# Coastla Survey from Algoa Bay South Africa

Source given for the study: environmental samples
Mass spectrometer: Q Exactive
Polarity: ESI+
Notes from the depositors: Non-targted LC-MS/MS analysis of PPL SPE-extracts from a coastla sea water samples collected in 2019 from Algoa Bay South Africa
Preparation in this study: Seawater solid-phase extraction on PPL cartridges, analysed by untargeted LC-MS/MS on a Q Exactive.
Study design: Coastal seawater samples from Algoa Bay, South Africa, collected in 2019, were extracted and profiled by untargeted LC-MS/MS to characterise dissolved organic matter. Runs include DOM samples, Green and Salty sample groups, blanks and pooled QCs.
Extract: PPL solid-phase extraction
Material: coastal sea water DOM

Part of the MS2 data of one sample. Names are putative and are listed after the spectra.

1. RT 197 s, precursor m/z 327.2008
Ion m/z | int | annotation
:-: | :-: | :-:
89.0602 | 100 | C4H9O2+ (piece *CCOCCO)
133.0859 | 57 | C6H13O3+ (piece *CCOCCOCCO)
177.1120 | 10 | C8H17O4+ (piece *CCOCCOCCOCCO)
327.2028 | 10 | C14H31O8+ (precursor)
2. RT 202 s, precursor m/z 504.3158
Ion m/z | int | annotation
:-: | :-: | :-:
81.0705 | 3 | C6H9+
86.0969 | 3 | C5H12N+
93.0706 | 2 | C7H9+
105.0702 | 3 | C8H9+
107.0858 | 2 | C8H11+
109.0651 | 8 | C7H9O+
119.0855 | 3 | C9H11+
121.1013 | 3 | C9H13+
123.1169 | 2 | C9H15+
133.1013 | 2 | C10H13+
148.1122 | 2 | C10H14N+
159.1168 | 10 | C12H15+
161.1325 | 5 | C12H17+
166.1222 | 4 | C10H16NO+
176.1434 | 2 | C12H18N+
180.1025 | 3 | C10H14NO2+
194.1538 | 11 | C12H20NO+
204.1382 | 10 | C13H18NO+
222.1487 | 17 | C13H20NO2+
240.1592 | 19 | C13H22NO3+
486.3060 | 13 | C25H44NO8+
504.3165 | 100 | C25H46NO9+ (precursor)
3. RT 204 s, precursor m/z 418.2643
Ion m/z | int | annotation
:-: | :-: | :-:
83.0497 | 5 | C5H7O+
86.0969 | 8 | 
87.0446 | 14 | C4H7O2+
89.0602 | 100 | C4H9O2+
99.0446 | 5 | C5H7O2+
101.0601 | 26 | C5H9O2+
103.0395 | 5 | C4H7O3+
133.0859 | 81 | C6H13O3+
136.0763 | 4 | 
145.0858 | 24 | C7H13O3+
163.0972 | 4 | C7H15O4+
177.1122 | 16 | C8H17O4+
189.1118 | 5 | C9H17O4+
195.1221 | 8 | 
207.1232 | 5 | C9H19O5+
239.1483 | 5 | 
251.1489 | 5 | 
365.1212 | 4 | 
377.1614 | 4 | 
400.1434 | 5 | 
400.1911 | 5 | 
401.2374 | 31 | 
4. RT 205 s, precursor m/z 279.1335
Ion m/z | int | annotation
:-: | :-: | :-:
107.0859 | 5 | C8H11+
111.0443 | 6 | C6H7O2+
124.0758 | 8 | C7H10NO+
131.0857 | 6 | C10H11+
145.1010 | 8 | C11H13+
147.0915 | 72 | C9H11N2+
149.0233 | 7 | C8H5O3+
163.0865 | 59 | C9H11N2O+
173.0963 | 6 | C12H13O+
188.1070 | 5 | C12H14NO+
216.1021 | 7 | C13H14NO2+
218.1177 | 6 | C13H16NO2+
219.0564 | 9 | 
221.0441 | 5 | 
233.1284 | 10 | C13H17N2O2+
234.1115 | 13 | 
247.1078 | 13 | C13H15N2O3+
247.1445 | 6 | 
261.1230 | 25 | C14H17N2O3+
261.1589 | 15 | 
262.1069 | 13 | 
279.1330 | 100 | C14H19N2O4+ (precursor)
5. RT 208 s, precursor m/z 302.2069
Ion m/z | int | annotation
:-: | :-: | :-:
86.0969 | 26 | C5H12N+
132.1019 | 29 | C6H14NO2+
143.1178 | 100 | C7H15N2O+
157.1333 | 8 | C8H17N2O+
171.1127 | 67 | C8H15N2O2+
203.1390 | 33 | C9H19N2O3+
249.1123 | 7 | 
267.1224 | 10 | 
284.1647 | 4 | 
285.1338 | 6 | 
302.2112 | 40 | C14H28N3O4+ (precursor)
6. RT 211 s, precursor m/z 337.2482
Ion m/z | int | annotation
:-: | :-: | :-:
86.0969 | 2 | C5H12N+
93.0704 | 2 | C7H9+
95.0496 | 2 | C6H7O+
107.0857 | 2 | C8H11+
124.0759 | 2 | C7H10NO+
138.0912 | 2 | C8H12NO+
150.1277 | 3 | C10H16N+
152.0709 | 2 | C8H10NO2+
168.1383 | 29 | C10H18NO+
187.1116 | 2 | 
194.1546 | 2 | C12H20NO+
220.1693 | 2 | C14H22NO+
244.1696 | 3 | C16H22NO+
273.1198 | 2 | 
291.1340 | 3 | 
301.1158 | 2 | 
319.1269 | 8 | 
319.1636 | 6 | 
319.2377 | 33 | C19H31N2O2+
320.1138 | 3 | 
320.1551 | 2 | 
337.2491 | 100 | C19H33N2O3+ (precursor)
7. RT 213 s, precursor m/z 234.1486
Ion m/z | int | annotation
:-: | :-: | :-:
83.0860 | 1 | C6H11+
97.0651 | 1 | C6H9O+
98.0969 | 1 | C6H12N+
109.0651 | 1 | C7H9O+
110.0967 | 6 | C7H12N+
111.0808 | 1 | C7H11O+
137.0598 | 3 | C8H9O2+
139.0754 | 1 | C8H11O2+
141.0547 | 1 | 
146.0963 | 1 | C10H12N+
167.0703 | 1 | 
174.0914 | 1 | C11H12NO+
188.1068 | 2 | C12H14NO+
188.1427 | 2 | 
190.0865 | 2 | C11H12NO2+
190.1227 | 1 | C12H16NO+
192.1021 | 1 | C11H14NO2+
199.0973 | 2 | 
216.1017 | 3 | 
216.1378 | 3 | C14H18NO+
216.1741 | 2 | 
234.1492 | 100 | C14H20NO2+ (precursor)
8. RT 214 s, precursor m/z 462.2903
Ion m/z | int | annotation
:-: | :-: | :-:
87.0446 | 8 | C4H7O2+
89.0602 | 100 | C4H9O2+
101.0601 | 19 | 
133.0859 | 78 | C6H13O3+
145.0858 | 22 | 
177.1121 | 12 | C8H17O4+
195.1223 | 6 | 
445.2633 | 22 | 
9. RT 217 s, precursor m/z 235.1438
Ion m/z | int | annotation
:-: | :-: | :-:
146.0838 | 5 | 
173.0812 | 6 | 
175.1241 | 4 | C11H15N2+
203.1178 | 100 | C12H15N2O+
217.1353 | 8 | 
235.1444 | 57 | C13H19N2O2+ (precursor)
10. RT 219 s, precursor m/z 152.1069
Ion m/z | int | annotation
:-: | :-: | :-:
93.0703 | 4 | C7H9+
107.0858 | 5 | C8H11+
109.0650 | 3 | C7H9O+
109.0891 | 2 | 
110.0603 | 2 | C6H8NO+
110.0967 | 2 | C7H12N+
111.0807 | 30 | C7H11O+
124.1122 | 16 | C8H14N+
134.0962 | 2 | C9H12N+
135.0440 | 6 | 
135.0803 | 2 | C9H11O+
137.0835 | 32 | C8H11NO+•
152.1069 | 100 | C9H14NO+ (precursor)
11. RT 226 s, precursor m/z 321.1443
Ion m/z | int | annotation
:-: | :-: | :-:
114.0552 | 5 | C5H8NO2+
191.0844 | 7 | 
216.1017 | 5 | C13H14NO2+
233.1284 | 100 | C13H17N2O2+
261.1259 | 5 | 
275.1394 | 14 | C15H19N2O3+
279.1336 | 14 | C14H19N2O4+
303.1335 | 25 | 
303.1683 | 6 | 
304.1185 | 5 | C16H18NO5+
321.1411 | 45 | 
12. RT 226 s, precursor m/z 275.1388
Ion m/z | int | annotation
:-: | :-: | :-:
86.0970 | 3 | C5H12N+
105.0703 | 2 | C8H9+
107.0858 | 2 | C8H11+
110.0605 | 4 | C6H8NO+
119.0861 | 2 | C9H11+
133.1012 | 2 | C10H13+
136.0758 | 3 | C8H10NO+
146.0601 | 3 | C9H8NO+
146.1180 | 2 | 
148.0761 | 3 | C9H10NO+
150.0916 | 2 | C9H12NO+
159.1171 | 2 | C12H15+
161.1323 | 10 | C12H17+
202.1227 | 2 | C13H16NO+
214.1226 | 11 | C14H16NO+
215.1053 | 4 | 
229.1343 | 2 | C14H17N2O+
230.1170 | 4 | 
247.1444 | 4 | C14H19N2O2+
257.1290 | 25 | C15H17N2O2+
258.1122 | 22 | C15H16NO3+
275.1392 | 100 | C15H19N2O3+ (precursor)
13. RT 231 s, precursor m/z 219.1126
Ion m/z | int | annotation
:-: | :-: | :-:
132.0809 | 5 | C9H10N+
159.0917 | 68 | C10H11N2+
160.0757 | 100 | C10H10NO+
177.1023 | 38 | C10H13N2O+
201.1027 | 17 | C12H13N2O+
219.1137 | 33 | C12H15N2O2+ (precursor)
14. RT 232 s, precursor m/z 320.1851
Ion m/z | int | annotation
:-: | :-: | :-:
86.0968 | 3 | C5H12N+
95.0493 | 2 | C6H7O+
111.0807 | 2 | C7H11O+
119.0859 | 1 | C9H11+
124.0757 | 2 | C7H10NO+
133.1011 | 1 | C10H13+
145.1010 | 1 | C11H13+
149.0962 | 1 | C10H13O+
161.0959 | 1 | C11H13O+
214.1213 | 1 | 
261.1224 | 1 | 
274.1451 | 2 | C16H20NO3+
274.1785 | 1 | 
275.1392 | 2 | 
279.1299 | 3 | 
284.1641 | 2 | 
302.1016 | 1 | 
302.1409 | 4 | 
302.1751 | 6 | C18H24NO3+
302.2120 | 3 | 
303.1329 | 2 | 
320.1854 | 100 | C18H26NO4+ (precursor)
15. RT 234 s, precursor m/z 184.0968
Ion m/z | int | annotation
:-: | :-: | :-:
110.0603 | 8 | C6H8NO+
124.0758 | 100 | C7H10NO+
138.0912 | 25 | C8H12NO+
166.0860 | 28 | C9H12NO2+
184.0969 | 57 | C9H14NO3+ (precursor)
16. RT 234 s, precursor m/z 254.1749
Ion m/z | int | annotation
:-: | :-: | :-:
79.0548 | 15 | C6H7+
81.0704 | 28 | C6H9+
83.0860 | 21 | C6H11+
84.0450 | 33 | C4H6NO+
85.0653 | 81 | C5H9O+
95.0858 | 13 | C7H11+
97.0654 | 14 | C6H9O+
105.0702 | 15 | C8H9+
107.0859 | 44 | C8H11+
121.1013 | 10 | C9H13+
124.0758 | 26 | C7H10NO+
125.0595 | 10 | C7H9O2+
125.0961 | 18 | C8H13O+
133.1012 | 12 | C10H13+
154.0861 | 100 | C8H12NO2+
155.1067 | 10 | C9H15O2+
207.1381 | 22 | C13H19O2+
209.1289 | 11 | 
225.1482 | 18 | C13H21O3+
236.1281 | 22 | 
236.1642 | 83 | C14H22NO2+
254.1756 | 72 | C14H24NO3+ (precursor)
17. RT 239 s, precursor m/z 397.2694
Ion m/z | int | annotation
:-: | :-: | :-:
93.0704 | 5 | C7H9+
95.0496 | 5 | C6H7O+
107.0859 | 5 | C8H11+
124.1118 | 8 | C8H14N+
126.1279 | 11 | C8H16N+
162.1278 | 6 | C11H16N+
164.1437 | 5 | C11H18N+
166.1221 | 11 | C10H16NO+
182.1540 | 25 | C11H20NO+
192.1388 | 5 | C12H18NO+
200.1440 | 5 | C14H18N+
210.1492 | 12 | C12H20NO2+
268.1695 | 16 | C18H22NO+
286.1808 | 15 | C18H24NO2+
304.1906 | 12 | C18H26NO3+
343.2371 | 8 | 
361.2485 | 31 | C21H33N2O3+
362.1284 | 5 | 
362.1649 | 5 | 
379.2591 | 62 | C21H35N2O4+
380.1313 | 6 | 
397.2701 | 100 | C21H37N2O5+ (precursor)
18. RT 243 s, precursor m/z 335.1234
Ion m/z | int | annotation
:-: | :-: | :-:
79.0548 | 6 | C6H7+
81.0705 | 7 | C6H9+
97.0652 | 20 | C6H9O+
125.0599 | 68 | C7H9O2+
142.0863 | 100 | C7H12NO2+
176.0342 | 8 | C9H6NO3+
194.0449 | 12 | C9H8NO4+
299.1023 | 6 | C16H15N2O4+
317.1476 | 9 | 
19. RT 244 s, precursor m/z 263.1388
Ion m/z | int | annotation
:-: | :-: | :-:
81.0707 | 3 | C6H9+
95.0496 | 3 | C6H7O+
96.0812 | 2 | C6H10N+
109.0652 | 3 | C7H9O+
110.0606 | 3 | C6H8NO+
124.0758 | 4 | C7H10NO+
126.0553 | 3 | C6H8NO2+
131.0859 | 2 | C10H11+
152.0705 | 11 | C8H10NO2+
157.1015 | 4 | C12H13+
161.0957 | 3 | C11H13O+
175.1115 | 2 | C12H15O+
176.1074 | 4 | C11H14NO+
202.1224 | 3 | C13H16NO+
203.1052 | 5 | 
204.1021 | 3 | C12H14NO2+
217.1233 | 3 | 
218.1175 | 5 | C13H16NO2+
222.1116 | 5 | 
245.1280 | 9 | 
246.1122 | 7 | C14H16NO3+
263.1393 | 100 | C14H19N2O3+ (precursor)
20. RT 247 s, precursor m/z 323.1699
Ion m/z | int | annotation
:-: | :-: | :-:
83.0496 | 7 | C5H7O+
101.0601 | 5 | C5H9O2+
111.0443 | 28 | C6H7O2+
129.0547 | 9 | C6H9O3+
155.0702 | 53 | C8H11O3+
173.0808 | 60 | C8H13O4+
199.0964 | 9 | 
217.1069 | 100 | C10H17O5+
261.1330 | 7 | C12H21O6+
305.1445 | 4 | 
21. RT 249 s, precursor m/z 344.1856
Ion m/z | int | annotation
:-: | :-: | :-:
86.0969 | 4 | C5H12N+
87.0446 | 24 | C4H7O2+
89.0602 | 6 | 
133.0860 | 4 | 
148.1120 | 67 | C10H14N+
175.0968 | 7 | C8H15O4+
243.1006 | 3 | 
245.1167 | 3 | 
263.1271 | 4 | 
291.1227 | 4 | 
309.1332 | 8 | 
327.1439 | 5 | 
344.1856 | 100 | C20H26NO4+ (precursor)
22. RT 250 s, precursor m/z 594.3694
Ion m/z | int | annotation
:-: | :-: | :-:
86.0969 | 5 | 
87.0446 | 16 | C4H7O2+
89.0602 | 100 | C4H9O2+
101.0602 | 14 | C5H9O2+
133.0859 | 94 | C6H13O3+
145.0863 | 11 | C7H13O3+
177.1125 | 18 | C8H17O4+
184.0735 | 8 | 
195.1226 | 4 | C8H19O5+
239.1495 | 5 | C10H23O6+
577.3390 | 6 | 
23. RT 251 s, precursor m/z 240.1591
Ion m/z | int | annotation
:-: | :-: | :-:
79.0548 | 8 | C6H7+
82.0657 | 42 | C5H8N+
94.0657 | 6 | C6H8N+
100.0761 | 100 | C5H10NO+
105.0703 | 14 | C8H9+
119.0857 | 10 | C9H11+
121.0648 | 10 | C8H9O+
122.0966 | 6 | C8H12N+
123.0805 | 23 | C8H11O+
131.0854 | 9 | C10H11+
133.1011 | 9 | C10H13+
145.1013 | 14 | C11H13+
159.0803 | 14 | C11H11O+
159.1168 | 27 | C12H15+
161.0960 | 27 | C11H13O+
172.0880 | 7 | 
187.1117 | 25 | C13H15O+
194.1538 | 11 | C12H20NO+
204.1383 | 22 | C13H18NO+
222.1127 | 8 | 
222.1480 | 22 | 
240.1602 | 22 | C13H22NO3+ (precursor)
24. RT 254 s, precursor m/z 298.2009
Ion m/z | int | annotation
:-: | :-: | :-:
81.0705 | 24 | C6H9+
85.0653 | 32 | C5H9O+
86.0605 | 16 | C4H8NO+
87.0445 | 37 | C4H7O2+
89.0602 | 10 | 
98.0605 | 14 | C5H8NO+
103.0756 | 5 | C5H11O2+
104.0709 | 99 | C4H10NO2+
109.0650 | 20 | C7H9O+
116.0708 | 24 | C5H10NO2+
127.0754 | 53 | C7H11O2+
161.0971 | 5 | C11H13O+
172.1328 | 19 | C9H18NO2+
203.1068 | 6 | C13H15O2+
217.1218 | 6 | 
230.1386 | 42 | C11H20NO4+
245.1169 | 7 | 
263.1325 | 13 | 
280.1181 | 5 | 
280.1558 | 6 | 
281.1423 | 20 | 
298.2036 | 100 | C16H28NO4+ (precursor)
25. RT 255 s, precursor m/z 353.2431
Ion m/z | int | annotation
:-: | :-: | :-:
76.0763 | 8 | C3H10NO+
95.0494 | 8 | C6H7O+
107.0495 | 9 | C7H7O+
126.1279 | 19 | C8H16N+
138.1278 | 9 | C9H16N+
149.0963 | 16 | C10H13O+
152.1068 | 8 | C9H14NO+
154.0863 | 19 | C8H12NO2+
166.1226 | 65 | C10H16NO+
167.1304 | 16 | 
184.1333 | 9 | C10H18NO2+
200.1434 | 36 | 
214.1588 | 29 | 
216.1749 | 10 | C15H22N+
232.1699 | 14 | C15H22NO+
242.1538 | 46 | C16H20NO+
260.1643 | 41 | C16H22NO2+
317.2221 | 51 | C19H29N2O2+
335.1542 | 11 | 
335.2326 | 100 | C19H31N2O3+
336.1456 | 10 | 
353.2454 | 71 | C19H33N2O4+ (precursor)

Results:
1 (327.2008): heptaethylene glycol, OCCOCCOCCOCCOCCOCCOCCO; C14H30O8, [M+H]+. No standard was run. Class: Organooxygen compounds.
Candidates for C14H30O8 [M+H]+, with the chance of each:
- heptaethylene glycol, OCCOCCOCCOCCOCCOCCOCCO, p=0.98
- not listed, p=0.02
2 (504.3158): Formula only (level 4): C25H45NO9, [M+H]+.
3 (418.2643): Likely formula C17H36O10 ([M+NH4]+, ion C17H40NO10+). Class: Glycerolipids.
Candidates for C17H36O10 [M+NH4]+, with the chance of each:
- OCCOCCOCCOCCOCCOCC(O)COCCOCCO (in silico), p=0.08
- OCCOCCOCCOCCOCC(O)COCCOCCOCCO (in silico), p=0.07
- not listed, p=0.85
4 (279.1335): Composition C14H19N2O4+; not identified further.
5 (302.2069): Likely formula C14H27N3O4 ([M+H]+, ion C14H28N3O4+).
Candidates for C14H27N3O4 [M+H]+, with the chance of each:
- Ala-Val-Leu, CC(C)CC(NC(=O)C(NC(=O)C(C)N)C(C)C)C(=O)O, p=0.09
- Ala-Val-Ile, CCC(C)C(NC(=O)C(NC(=O)C(C)N)C(C)C)C(=O)O, p=0.06
- not listed, p=0.85
6 (337.2482): Composition C19H33N2O3+; not identified further.
7 (234.1486): Composition C14H20NO2+; not identified further.
8 (462.2903): Level 3: related to the [M+NH4]+ ion of undecaethylene glycol, OCCOCCOCCOCCOCCOCCOCCOCCOCCOCCOCCO, with -C3H6O (-58.0419 Da). 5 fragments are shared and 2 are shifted. That gives C19H40O11 ([M+NH4]+). The formula is firmer than the structure.
9 (235.1438): Likely formula C13H18N2O2 ([M+H]+, ion C13H19N2O2+).
10 (152.1069): Composition C9H14NO+; not identified further.
11 (321.1443): Composition C16H21N2O5+; not identified further.
12 (275.1388): Composition C15H19N2O3+; not identified further.
13 (219.1126): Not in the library, but it fragments like C5:0 Serotonin (CCCCC(=O)NCCc1c[nH]c2ccc(O)cc12) offset by -42.0470 = -C3H6. 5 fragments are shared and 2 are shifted. Formula C12H14N2O2, [M+H]+. The link is tentative.
14 (320.1851): Composition C18H26NO4+; not identified further.
15 (184.0968): Likely formula C9H13NO3 ([M+H]+, ion C9H14NO3+).
Candidates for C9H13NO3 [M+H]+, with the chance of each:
- CC1(C)OC(=O)C2C(=O)NCCC21, p=0.07
- O=C(O)CC12CCCN1C(=O)CC2 (in silico), p=0.04
- not listed, p=0.89
16 (254.1749): Composition C14H24NO3+; not identified further.
17 (397.2694): Likely formula C21H36N2O5 ([M+H]+, ion C21H37N2O5+).
18 (335.1234): Tentative composition C16H19N2O6+.
19 (263.1388): Composition C14H19N2O3+; not identified further.
20 (323.1699): Composition C14H27O8+; not identified further. Class: Fatty Acyls.
21 (344.1856): Tentative composition C20H26NO4+.
22 (594.3694): Likely formula C25H52O14 ([M+NH4]+, ion C25H56NO14+). Class: Glycerolipids.
Candidates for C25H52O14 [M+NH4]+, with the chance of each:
- OCCOCCOCCOCCOCCOCCOCC(O)COCCOCCOCCOCCOCCO (in silico), p=0.07
- OCCOCCOCCOCCOCCOCCOCCOCCOCCOCCOCCOCC(O)CO (in silico), p=0.05
- COC(O)COCCOCCOCCOCCOCCOCCOCCOCCOCCOCCOCCO, p=0.04
- OCCOCCOCCOCCOCCOCCOCCOCC(O)COCCOCCOCCOCCO (in silico), p=0.03
- not listed, p=0.81
23 (240.1591): Likely formula C13H21NO3 ([M+H]+, ion C13H22NO3+).
24 (298.2009): Composition C16H28NO4+; not identified further.
25 (353.2431): Composition C19H33N2O4+; not identified further.
